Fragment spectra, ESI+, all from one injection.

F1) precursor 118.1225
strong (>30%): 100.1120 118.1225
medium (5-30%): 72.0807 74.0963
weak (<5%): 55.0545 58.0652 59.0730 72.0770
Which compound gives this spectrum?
Likely formula C6H15NO ([M+H]+, ion C6H16NO+). It comes off at 576 s.
Annotated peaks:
58.0652: C3H8N+ (loss of C3H8O)
72.0807: C4H10N+ (loss of C2H6O)
74.0963: C4H12N+ (loss of C2H4O)
100.1120: C6H14N+ (loss of H2O)
118.1225: precursor
Possible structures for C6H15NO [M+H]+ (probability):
N,N-Diethylethanolamine, CCN(CC)CCO (0.46)
3-(ethylamino)butan-2-ol, CCNC(C)C(C)O (0.05)
not listed (0.49)

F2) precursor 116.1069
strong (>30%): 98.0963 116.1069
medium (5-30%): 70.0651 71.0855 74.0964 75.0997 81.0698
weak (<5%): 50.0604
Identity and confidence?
Ion formula C6H14NO+; adduct and structure open. Class: Organooxygen compounds. It comes off at 578 s.
Annotated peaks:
70.0651: C4H8N+ (loss of C2H6O)
71.0855: C5H11+ (loss of CH3NO)
74.0964: C4H12N+ (loss of C2H2O)
81.0698: C6H9+ (loss of H2O + NH3)
98.0963: C6H12N+ (loss of H2O)
116.1069: precursor

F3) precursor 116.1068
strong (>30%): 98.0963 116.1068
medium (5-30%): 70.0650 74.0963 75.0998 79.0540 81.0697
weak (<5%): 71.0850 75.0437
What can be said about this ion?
Ion formula C6H14NO+; adduct and structure open. Class: Organooxygen compounds. It comes off at 575 s.
Annotated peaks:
70.0650: C4H8N+ (loss of C2H6O)
74.0963: C4H12N+ (loss of C2H2O)
81.0697: C6H9+ (loss of H2O + NH3)
98.0963: C6H12N+ (loss of H2O)
116.1068: precursor

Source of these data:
Species: Mus musculus
Mass spectrometer: Q Exactive
Sample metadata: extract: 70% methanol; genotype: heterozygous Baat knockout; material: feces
Dataset: BAAT knockout mouse metabolome
Repository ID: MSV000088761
